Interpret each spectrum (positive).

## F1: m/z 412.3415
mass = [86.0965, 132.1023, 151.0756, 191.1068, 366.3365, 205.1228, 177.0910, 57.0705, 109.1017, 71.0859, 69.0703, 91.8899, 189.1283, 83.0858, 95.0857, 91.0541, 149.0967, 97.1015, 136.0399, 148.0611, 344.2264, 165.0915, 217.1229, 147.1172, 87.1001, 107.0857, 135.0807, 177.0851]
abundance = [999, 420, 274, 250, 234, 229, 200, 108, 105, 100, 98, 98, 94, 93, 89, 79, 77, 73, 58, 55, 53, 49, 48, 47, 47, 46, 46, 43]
ion = ["C5H12N+", "C6H14NO2+", "C9H11O2+", "C12H15O2+", "C23H44NO2+ (loss of CH2O2)", "C13H17O2+", "C11H13O2+", "C4H9+", "C8H13+", "C5H11+", "C5H9+", "", "C13H17O+", "C6H11+", "C7H11+", "C7H7+", "C10H13O+", "C7H13+", "C7H6NO2+", "C5H10NO4+", "", "C10H13O2+", "C14H17O2+ (loss of C10H29NO2)", "C11H15+", "", "C8H11+", "C9H11O+", ""]
ID: Ion formula C24H46NO4+; adduct and structure open. Estimated probability 0.99. Elutes at 6.1 min.

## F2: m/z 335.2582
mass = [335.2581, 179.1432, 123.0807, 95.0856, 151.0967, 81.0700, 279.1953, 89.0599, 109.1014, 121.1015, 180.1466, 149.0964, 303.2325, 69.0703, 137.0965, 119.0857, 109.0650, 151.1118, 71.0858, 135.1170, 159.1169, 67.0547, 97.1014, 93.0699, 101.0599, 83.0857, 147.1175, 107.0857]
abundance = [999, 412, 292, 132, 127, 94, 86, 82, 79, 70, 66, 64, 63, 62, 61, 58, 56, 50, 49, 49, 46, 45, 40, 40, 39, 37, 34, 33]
ion = ["C21H35O3+ precursor", "C12H19O+ (loss of C9H16O2)", "C8H11O+", "C7H11+", "", "C6H9+", "C17H27O3+ (loss of C4H8)", "", "C8H13+", "C9H13+", "", "C10H13O+ (loss of C11H22O2)", "C20H31O2+ (loss of CH4O)", "C5H9+", "C9H13O+ (loss of C12H22O2)", "C9H11+", "C7H9O+", "C10H15O+ (loss of C11H20O2)", "C5H11+", "C10H15+", "C12H15+ (loss of C9H20O3)", "C5H7+", "C7H13+", "C7H9+", "C5H9O2+", "C6H11+", "C11H15+ (loss of C10H20O3)", "C8H11+"]
ID: Ion formula C21H35O3+; adduct and structure open. Estimated probability 1.00. Elutes at 6.2 min.

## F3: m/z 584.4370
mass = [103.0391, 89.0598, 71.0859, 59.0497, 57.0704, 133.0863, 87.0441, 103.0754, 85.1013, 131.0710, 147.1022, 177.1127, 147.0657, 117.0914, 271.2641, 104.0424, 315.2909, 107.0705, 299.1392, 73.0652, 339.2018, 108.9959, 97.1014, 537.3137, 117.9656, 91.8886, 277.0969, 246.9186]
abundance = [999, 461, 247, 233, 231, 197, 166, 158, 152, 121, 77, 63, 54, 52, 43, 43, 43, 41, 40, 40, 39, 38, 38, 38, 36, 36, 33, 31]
ion = ["C4H7O3+", "C4H9O2+", "C5H11+", "C3H7O+", "C4H9+", "C6H13O3+", "C4H7O2+", "C5H11O2+", "C6H13+", "C6H11O3+", "C7H15O3+", "C8H17O4+", "C6H11O4+", "C6H13O2+", "C17H35O2+", "", "C19H39O3+", "C4H11O3+", "", "C4H9O+", "", "", "", "", "", "", "", ""]
ID: C29H62NO10+; most likely C29H58O10 as [M+NH4]+. No structure assigned. Estimated probability 0.97. Elutes at 6.3 min.
Candidates for C29H58O10 [M+NH4]+, with the chance of each: CCCCCCCCCCCCCOCCOCCOCCOCCOCCOCCOCCOCC(=O)O (50%); something else (50%)

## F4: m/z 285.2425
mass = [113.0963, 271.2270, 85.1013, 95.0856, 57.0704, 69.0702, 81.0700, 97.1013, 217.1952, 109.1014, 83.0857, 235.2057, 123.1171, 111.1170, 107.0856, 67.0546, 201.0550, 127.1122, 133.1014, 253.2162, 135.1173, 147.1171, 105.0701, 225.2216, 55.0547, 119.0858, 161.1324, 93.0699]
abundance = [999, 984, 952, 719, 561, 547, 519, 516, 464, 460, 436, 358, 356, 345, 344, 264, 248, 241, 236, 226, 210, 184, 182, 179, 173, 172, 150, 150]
ion = ["", "", "C6H13+", "C7H11+ (loss of C10H22O3)", "C4H9+", "C5H9+", "C6H9+", "C7H13+ (loss of C10H20O3)", "C16H25+ (loss of CH8O3)", "C8H13+ (loss of C9H20O3)", "C6H11+", "C16H27O+ (loss of CH6O2)", "C9H15+ (loss of C8H18O3)", "C8H15+ (loss of C9H18O3)", "C8H11+ (loss of C9H22O3)", "C5H7+", "", "", "C10H13+ (loss of C7H20O3)", "", "C10H15+ (loss of C7H18O3)", "C11H15+ (loss of C6H18O3)", "C8H9+ (loss of C9H24O3)", "", "C4H7+", "C9H11+ (loss of C8H22O3)", "", "C7H9+ (loss of C10H24O3)"]
ID: Level 3: related to the [M+H]+ ion of Methyl 12-hydroxyoctadecanoate, CCCCCCC(O)CCCCCCCCCCC(=O)OC, with -C2H6 (-30.0470 Da). (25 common, 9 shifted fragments) That gives C17H32O3 ([M+H]+). The formula is firmer than the structure. Elutes at 6.3 min.

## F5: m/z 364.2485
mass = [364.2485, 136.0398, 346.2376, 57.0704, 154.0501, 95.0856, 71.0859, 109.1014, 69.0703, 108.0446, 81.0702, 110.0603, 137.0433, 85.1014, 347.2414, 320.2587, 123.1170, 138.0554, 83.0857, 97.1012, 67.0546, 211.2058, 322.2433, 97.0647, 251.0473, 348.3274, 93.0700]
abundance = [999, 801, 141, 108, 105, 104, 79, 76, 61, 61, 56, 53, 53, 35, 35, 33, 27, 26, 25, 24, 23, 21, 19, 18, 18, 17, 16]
ion = ["C21H34NO4+ precursor", "C7H6NO2+", "C21H32NO3+ (loss of H2O)", "C4H9+", "C7H8NO3+", "C7H11+", "C5H11+", "C8H13+", "C5H9+", "C6H6NO+", "C6H9+", "C6H8NO+", "", "C6H13+", "", "C20H34NO2+ (loss of CO2)", "", "", "", "", "", "", "", "", "", "", ""]
ID: Ion formula C21H34NO4+; adduct and structure open. Estimated probability 1.00. Elutes at 6.3 min.

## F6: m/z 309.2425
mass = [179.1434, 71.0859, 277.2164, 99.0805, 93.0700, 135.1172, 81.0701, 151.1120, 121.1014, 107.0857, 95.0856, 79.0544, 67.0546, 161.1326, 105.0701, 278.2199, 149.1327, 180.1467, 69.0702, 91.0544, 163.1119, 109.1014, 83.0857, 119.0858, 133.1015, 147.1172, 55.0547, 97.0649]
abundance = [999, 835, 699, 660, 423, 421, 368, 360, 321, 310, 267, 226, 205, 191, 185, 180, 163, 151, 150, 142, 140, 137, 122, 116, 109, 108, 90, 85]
ion = ["C12H19O+ (loss of C7H14O2)", "C5H11+", "C18H29O2+ (loss of CH4O)", "C6H11O+", "C7H9+", "C10H15+ (loss of C9H18O3)", "C6H9+", "C10H15O+ (loss of C9H18O2)", "C9H13+ (loss of C10H20O3)", "C8H11+", "C7H11+", "C6H7+", "C5H7+", "C12H17+ (loss of C7H16O3)", "C8H9+", "", "C11H17+ (loss of C8H16O3)", "", "C5H9+", "C7H7+", "C11H15O+ (loss of C8H18O2)", "C8H13+", "C6H11+", "C9H11+ (loss of C10H22O3)", "C10H13+ (loss of C9H20O3)", "C11H15+ (loss of C8H18O3)", "C4H7+", "C6H9O+"]
ID: Ion formula C19H33O3+; adduct and structure open. Estimated probability 1.00. Elutes at 6.3 min.

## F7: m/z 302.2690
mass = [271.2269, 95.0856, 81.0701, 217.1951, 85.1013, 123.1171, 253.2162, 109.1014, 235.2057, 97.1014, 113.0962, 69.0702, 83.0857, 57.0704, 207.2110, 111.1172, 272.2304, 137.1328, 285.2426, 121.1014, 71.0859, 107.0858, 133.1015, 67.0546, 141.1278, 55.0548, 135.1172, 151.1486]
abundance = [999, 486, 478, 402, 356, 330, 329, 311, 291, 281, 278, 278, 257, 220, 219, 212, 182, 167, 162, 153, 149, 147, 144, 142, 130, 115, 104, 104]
ion = ["C16H31O3+ (loss of CH5N)", "C7H11+", "C6H9+", "C16H25+ (loss of CH11NO3)", "C6H13+", "C9H15+ (loss of C8H21NO3)", "C16H29O2+ (loss of CH7NO)", "C8H13+ (loss of C9H23NO3)", "C16H27O+ (loss of CH9NO2)", "C7H13+", "C7H13O+ (loss of C10H23NO2)", "C5H9+", "C6H11+", "C4H9+", "C15H27+ (loss of C2H9NO3)", "C8H15+ (loss of C9H21NO3)", "", "C10H17+ (loss of C7H19NO3)", "C17H33O3+ (loss of NH3)", "C9H13+ (loss of C8H23NO3)", "C5H11+", "C8H11+ (loss of C9H25NO3)", "C10H13+ (loss of C7H23NO3)", "C5H7+", "C9H17O+ (loss of C8H19NO2)", "C4H7+", "C10H15+ (loss of C7H21NO3)", "C11H19+ (loss of C6H17NO3)"]
ID: Ion formula C17H36NO3+; adduct and structure open. Estimated probability 1.00. Elutes at 6.4 min.

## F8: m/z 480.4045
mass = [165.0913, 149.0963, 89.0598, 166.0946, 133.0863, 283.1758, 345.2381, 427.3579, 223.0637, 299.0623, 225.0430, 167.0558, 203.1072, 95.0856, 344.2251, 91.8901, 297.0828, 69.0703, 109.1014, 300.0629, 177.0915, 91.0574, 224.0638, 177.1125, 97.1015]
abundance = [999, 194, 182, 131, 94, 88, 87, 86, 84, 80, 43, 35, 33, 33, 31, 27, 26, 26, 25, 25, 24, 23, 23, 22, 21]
ion = ["C10H13O2+", "C10H13O+", "", "", "", "", "", "C29H47O2+ (loss of 2 H2O + NH3)", "", "", "", "", "", "", "", "", "", "", "", "", "", "", "", "", ""]
ID: C29H54NO4+; most likely C29H50O4 as [M+NH4]+. No structure assigned. Class: Prenol lipids. Estimated probability 0.96. Elutes at 6.4 min.
Candidates for C29H50O4 [M+NH4]+, with the chance of each: Cc1c(C)c2c(c(C)c1O)CC(O)C(C)(CCCC(C)CCCC(C)CCCC(C)CO)O2 (in silico) (7%); Cc1c(C)c2c(c(C)c1O)CCC(C)(CCCC(C)CC(O)CC(C)CCCC(C)(C)O)O2 (5%); Cc1c(C)c2c(c(C)c1O)CC(OO)C(C)(CCCC(C)CCCC(C)CCCC(C)C)O2 (4%); Cc1c(C)c2c(c(C)c1O)CCC(C)(CCCC(C)CCCC(C)(O)CCCC(C)(C)O)O2 (4%); something else (80%)

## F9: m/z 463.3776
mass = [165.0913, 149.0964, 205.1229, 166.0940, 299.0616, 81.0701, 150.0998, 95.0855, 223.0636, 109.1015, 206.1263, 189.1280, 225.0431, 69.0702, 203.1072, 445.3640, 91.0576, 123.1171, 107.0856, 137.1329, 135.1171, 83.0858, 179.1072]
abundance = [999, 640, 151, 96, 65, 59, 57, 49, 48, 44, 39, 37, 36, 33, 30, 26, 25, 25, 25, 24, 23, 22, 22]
ion = ["C10H13O2+", "C10H13O+", "C13H17O2+", "", "", "C6H9+", "", "C7H11+", "", "C8H13+", "", "", "", "", "", "", "", "", "", "", "", "", ""]
ID: C29H51O4+; most likely C29H50O4 as [M+H]+. No structure assigned. Estimated probability 0.94. Elutes at 6.4 min.
Candidates for C29H50O4 [M+H]+, with the chance of each: Cc1c(C)c2c(c(C)c1O)CCC(C)(CCCC(C)CCCC(C)(O)CCCC(C)(C)O)O2 (30%); Cc1c(C)c2c(c(C)c1O)CCC(C)(CCCC(C)CC(O)CC(C)CCCC(C)(C)O)O2 (8%); Cc1c(C)c2c(c(C)c1O)CC(OO)C(C)(CCCC(C)CCCC(C)CCCC(C)C)O2 (4%); something else (58%)

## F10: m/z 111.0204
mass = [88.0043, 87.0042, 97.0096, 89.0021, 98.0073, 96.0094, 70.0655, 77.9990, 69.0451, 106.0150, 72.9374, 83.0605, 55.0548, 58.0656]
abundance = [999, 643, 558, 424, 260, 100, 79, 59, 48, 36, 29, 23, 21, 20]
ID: Unassigned. Elutes at 6.4 min.

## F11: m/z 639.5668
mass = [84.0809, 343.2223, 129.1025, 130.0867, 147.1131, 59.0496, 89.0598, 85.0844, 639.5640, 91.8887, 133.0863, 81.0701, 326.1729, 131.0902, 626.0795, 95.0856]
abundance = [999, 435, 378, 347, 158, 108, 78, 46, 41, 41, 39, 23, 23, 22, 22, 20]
ion = ["C5H10N+", "C17H31N2O5+", "C6H13N2O+", "C6H12NO2+", "C6H15N2O2+", "C3H7O+", "", "", "C38H75N2O5+ precursor", "", "", "", "", "", "", ""]
ID: Ion formula C38H75N2O5+; adduct and structure open. Estimated probability 0.93. Elutes at 6.5 min.

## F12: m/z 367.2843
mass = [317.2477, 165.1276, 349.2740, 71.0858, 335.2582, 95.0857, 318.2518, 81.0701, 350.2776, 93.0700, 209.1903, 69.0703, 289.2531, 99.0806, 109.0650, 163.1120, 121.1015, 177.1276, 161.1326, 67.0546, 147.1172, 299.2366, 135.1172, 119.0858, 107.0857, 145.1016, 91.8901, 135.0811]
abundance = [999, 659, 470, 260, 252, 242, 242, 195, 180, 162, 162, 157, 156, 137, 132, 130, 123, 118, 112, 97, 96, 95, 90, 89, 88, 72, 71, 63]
ion = ["C21H33O2+ (loss of CH6O2)", "C11H17O+", "C22H37O3+ (loss of H2O)", "C5H11+", "C21H35O3+ (loss of CH4O)", "C7H11+", "", "C6H9+", "", "C7H9+", "C14H25O+ (loss of C8H14O3)", "C5H9+", "C20H33O+ (loss of C2H6O3)", "C6H11O+", "C7H9O+", "C11H15O+", "C9H13+", "C12H17O+ (loss of C10H22O3)", "C12H17+", "C5H7+", "C11H15+", "C21H31O+ (loss of CH8O3)", "C10H15+", "C9H11+", "C8H11+", "C11H13+", "", "C9H11O+"]
ID: Ion formula C22H39O4+; adduct and structure open. Estimated probability 0.99. Elutes at 6.5 min.

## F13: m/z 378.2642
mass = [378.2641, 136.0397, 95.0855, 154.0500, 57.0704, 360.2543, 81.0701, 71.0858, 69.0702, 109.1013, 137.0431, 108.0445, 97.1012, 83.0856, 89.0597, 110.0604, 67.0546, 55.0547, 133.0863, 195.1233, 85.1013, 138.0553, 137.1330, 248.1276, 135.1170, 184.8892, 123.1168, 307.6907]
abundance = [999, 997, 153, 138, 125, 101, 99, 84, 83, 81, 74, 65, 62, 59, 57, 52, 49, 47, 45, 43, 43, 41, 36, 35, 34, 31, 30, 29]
ion = ["C22H36NO4+ precursor", "C7H6NO2+", "C7H11+", "C7H8NO3+", "C4H9+", "C22H34NO3+ (loss of H2O)", "C6H9+", "C5H11+", "C5H9+", "C8H13+", "", "C6H6NO+", "C7H13+", "C6H11+", "", "C6H8NO+", "C5H7+", "C4H7+", "", "", "C6H13+", "C7H8NO2+", "", "", "", "", "", ""]
ID: Ion formula C22H36NO4+; adduct and structure open. Class: Benzene and substituted derivatives. Estimated probability 1.00. Elutes at 6.5 min.

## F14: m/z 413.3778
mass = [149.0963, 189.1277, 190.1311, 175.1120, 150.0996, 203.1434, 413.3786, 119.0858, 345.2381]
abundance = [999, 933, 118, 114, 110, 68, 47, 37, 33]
ion = ["C10H13O+", "C13H17O+", "", "C12H15O+", "", "C14H19O+", "C29H49O+ precursor", "", ""]
ID: Ion formula C29H49O+; adduct and structure open. Class: Prenol lipids. Estimated probability 1.00. Elutes at 6.6 min.

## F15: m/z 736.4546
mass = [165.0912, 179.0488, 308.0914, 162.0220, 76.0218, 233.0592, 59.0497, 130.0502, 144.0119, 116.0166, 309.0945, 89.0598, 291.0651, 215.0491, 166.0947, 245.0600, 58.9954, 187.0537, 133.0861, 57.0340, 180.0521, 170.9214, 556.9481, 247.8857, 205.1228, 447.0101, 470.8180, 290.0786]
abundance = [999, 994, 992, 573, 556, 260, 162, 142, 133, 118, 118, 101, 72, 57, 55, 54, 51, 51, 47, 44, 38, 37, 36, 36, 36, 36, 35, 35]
ion = ["C10H13O2+", "", "", "C5H8NO3S+", "C2H6NS+", "", "C3H7O+", "C5H8NO3+", "C5H6NO2S+", "C4H6NOS+", "", "", "", "", "", "", "C2H3S+", "", "", "C3H5O+", "", "", "", "", "", "", "", ""]
ID: C39H66N3O8S+; most likely C39H65N3O8S as [M+H]+. No structure assigned. Estimated probability 0.95. Elutes at 6.6 min.

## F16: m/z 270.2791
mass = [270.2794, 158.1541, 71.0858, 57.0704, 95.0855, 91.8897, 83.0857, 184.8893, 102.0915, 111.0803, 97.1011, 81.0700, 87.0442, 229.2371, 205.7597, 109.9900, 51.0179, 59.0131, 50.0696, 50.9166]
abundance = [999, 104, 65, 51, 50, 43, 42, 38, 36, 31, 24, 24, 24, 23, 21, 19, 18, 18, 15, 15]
ion = ["C17H36NO+ precursor", "C9H20NO+ (loss of C8H16)", "C5H11+ (loss of C12H25NO)", "C4H9+", "C7H11+ (loss of C10H25NO)", "", "C6H11+ (loss of C11H25NO)", "", "C5H12NO+ (loss of C12H24)", "C7H11O+ (loss of C10H25N)", "C7H13+ (loss of C10H23NO)", "C6H9+ (loss of C11H27NO)", "", "", "", "", "", "", "", ""]
ID: Ion formula C17H36NO+; adduct and structure open. Estimated probability 0.92. Elutes at 6.7 min.

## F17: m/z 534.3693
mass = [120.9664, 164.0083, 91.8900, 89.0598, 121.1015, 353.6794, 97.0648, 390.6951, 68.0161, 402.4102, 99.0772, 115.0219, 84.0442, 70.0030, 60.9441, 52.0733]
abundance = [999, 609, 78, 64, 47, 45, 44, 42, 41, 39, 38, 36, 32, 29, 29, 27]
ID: No confident match or formula. Elutes at 6.7 min.

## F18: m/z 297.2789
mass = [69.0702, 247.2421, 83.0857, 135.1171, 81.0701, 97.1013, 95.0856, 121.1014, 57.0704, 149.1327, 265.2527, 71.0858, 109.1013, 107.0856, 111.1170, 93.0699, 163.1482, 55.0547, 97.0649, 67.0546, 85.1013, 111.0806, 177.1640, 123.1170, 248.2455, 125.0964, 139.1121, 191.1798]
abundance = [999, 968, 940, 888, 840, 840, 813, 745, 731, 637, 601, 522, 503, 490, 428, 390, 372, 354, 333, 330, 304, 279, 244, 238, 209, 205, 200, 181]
ion = ["C5H9+", "C18H31+ (loss of CH6O2)", "C6H11+", "C10H15+ (loss of C9H22O2)", "C6H9+", "C7H13+", "C7H11+", "C9H13+ (loss of C10H24O2)", "C4H9+", "C11H17+ (loss of C8H20O2)", "C18H33O+ (loss of CH4O)", "C5H11+", "C8H13+ (loss of C11H24O2)", "C8H11+ (loss of C11H26O2)", "C8H15+ (loss of C11H22O2)", "C7H9+", "C12H19+ (loss of C7H18O2)", "C4H7+", "C6H9O+", "C5H7+", "C6H13+", "C7H11O+ (loss of C12H26O)", "", "C9H15+ (loss of C10H22O2)", "", "C8H13O+ (loss of C11H24O)", "C9H15O+ (loss of C10H22O)", ""]
ID: Ion formula C19H37O2+; adduct and structure open. Estimated probability 1.00. Elutes at 6.7 min.

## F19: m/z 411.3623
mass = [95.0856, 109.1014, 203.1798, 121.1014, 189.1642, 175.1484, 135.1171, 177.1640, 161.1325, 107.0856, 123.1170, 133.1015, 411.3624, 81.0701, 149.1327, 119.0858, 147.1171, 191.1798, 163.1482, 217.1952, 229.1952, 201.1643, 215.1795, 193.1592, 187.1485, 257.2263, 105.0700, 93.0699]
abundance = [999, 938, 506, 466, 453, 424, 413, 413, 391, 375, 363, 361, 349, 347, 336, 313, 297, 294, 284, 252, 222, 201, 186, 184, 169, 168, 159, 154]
ion = ["C7H11+", "C8H13+", "C15H23+", "C9H13+", "C14H21+", "C13H19+", "C10H15+", "C13H21+", "C12H17+", "C8H11+", "C9H15+", "C10H13+", "C29H47O+ precursor", "C6H9+", "C11H17+", "C9H11+", "C11H15+", "C14H23+", "C12H19+", "C16H25+ (loss of C13H22O)", "", "C15H21+", "C16H23+ (loss of C13H24O)", "C13H21O+", "C14H19+", "", "C8H9+", "C7H9+"]
ID: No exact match. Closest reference: Beta-Boswellic acid, CC1CCC2(C)CCC3(C)C(=CCC4C5(C)CCC(O)C(C)(C(=O)O)C5CCC43C)C2C1C ([M+H-H2O]+ 439.3571), shifted by -27.9949 (-CO). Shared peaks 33, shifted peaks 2. That gives C29H47O+. The scaffold is a hypothesis. Elutes at 6.7 min.

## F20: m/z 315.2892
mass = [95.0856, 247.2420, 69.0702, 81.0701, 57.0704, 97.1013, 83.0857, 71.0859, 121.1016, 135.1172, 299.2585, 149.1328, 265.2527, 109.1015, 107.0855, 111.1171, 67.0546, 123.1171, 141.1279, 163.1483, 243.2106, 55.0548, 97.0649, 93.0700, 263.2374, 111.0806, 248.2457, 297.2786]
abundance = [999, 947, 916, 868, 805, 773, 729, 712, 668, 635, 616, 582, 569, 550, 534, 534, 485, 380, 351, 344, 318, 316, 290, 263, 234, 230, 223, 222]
ion = ["C7H11+", "C18H31+ (loss of CH8O3)", "C5H9+", "C6H9+", "C4H9+", "C7H13+", "C6H11+", "C5H11+", "C9H13+ (loss of C10H26O3)", "C10H15+ (loss of C9H24O3)", "C18H35O3+ (loss of CH4)", "C11H17+ (loss of C8H22O3)", "C18H33O+ (loss of CH6O2)", "C8H13+", "C8H11+", "C8H15+", "C5H7+", "C9H15+ (loss of C10H24O3)", "C9H17O+ (loss of C10H22O2)", "C12H19+ (loss of C7H20O3)", "", "C4H7+", "C6H9O+", "C7H9+", "C18H31O+ (loss of CH8O2)", "C7H11O+", "", "C19H37O2+ (loss of H2O)"]
ID: C19H39O3+; most likely C19H38O3 as [M+H]+. No structure assigned. Class: Fatty Acyls. Estimated probability 0.95. Elutes at 6.7 min.
Candidates for C19H38O3 [M+H]+, with the chance of each: methyl (9R)-9-hydroxyoctadecanoate, CCCCCCCCCC(O)CCCCCCCC(=O)OC (5%); methyl 11-hydroxyoctadecanoate, CCCCCCCC(O)CCCCCCCCCC(=O)OC (4%); methyl 10-hydroxyoctadecanoate, CCCCCCCCC(O)CCCCCCCCC(=O)OC (4%); methyl 8-hydroxyoctadecanoate, CCCCCCCCCCC(O)CCCCCCC(=O)OC (4%); something else (83%)

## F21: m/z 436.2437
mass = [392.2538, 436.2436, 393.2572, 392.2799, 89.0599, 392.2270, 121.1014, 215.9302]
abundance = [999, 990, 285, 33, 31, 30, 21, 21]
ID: Not annotated. Elutes at 6.8 min.

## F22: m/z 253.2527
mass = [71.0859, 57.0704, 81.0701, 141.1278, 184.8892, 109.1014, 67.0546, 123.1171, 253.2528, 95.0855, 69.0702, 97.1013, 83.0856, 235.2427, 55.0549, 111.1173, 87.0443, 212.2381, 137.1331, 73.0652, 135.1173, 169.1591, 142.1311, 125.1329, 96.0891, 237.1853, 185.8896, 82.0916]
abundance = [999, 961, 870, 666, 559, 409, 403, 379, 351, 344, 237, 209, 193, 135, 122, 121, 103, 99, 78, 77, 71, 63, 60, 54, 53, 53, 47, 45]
ion = ["C5H11+ (loss of C12H22O)", "C4H9+ (loss of C13H24O)", "C6H9+ (loss of C11H24O)", "C9H17O+ (loss of C8H16)", "", "C8H13+ (loss of C9H20O)", "C5H7+ (loss of C12H26O)", "C9H15+ (loss of C8H18O)", "C17H33O+ precursor", "C7H11+ (loss of C10H22O)", "C5H9+ (loss of C12H24O)", "C7H13+ (loss of C10H20O)", "C6H11+ (loss of C11H22O)", "C17H31+ (loss of H2O)", "C4H7+ (loss of C13H26O)", "C8H15+ (loss of C9H18O)", "", "", "C10H17+ (loss of C7H16O)", "C4H9O+ (loss of C13H24)", "C10H15+ (loss of C7H18O)", "C11H21O+ (loss of C6H12)", "", "C9H17+ (loss of C8H16O)", "", "", "", ""]
ID: Ion formula C17H33O+; adduct and structure open. Estimated probability 1.00. Elutes at 6.8 min.

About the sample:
Sample origin: Homo sapiens
MS platform: Q Exactive
Preparation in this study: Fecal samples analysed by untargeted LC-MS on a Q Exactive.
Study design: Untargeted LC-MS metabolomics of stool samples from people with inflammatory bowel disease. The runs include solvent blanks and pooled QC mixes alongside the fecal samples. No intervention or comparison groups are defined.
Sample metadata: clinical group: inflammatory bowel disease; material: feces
Project: IBD Stool Samples Metabolomics
Keywords: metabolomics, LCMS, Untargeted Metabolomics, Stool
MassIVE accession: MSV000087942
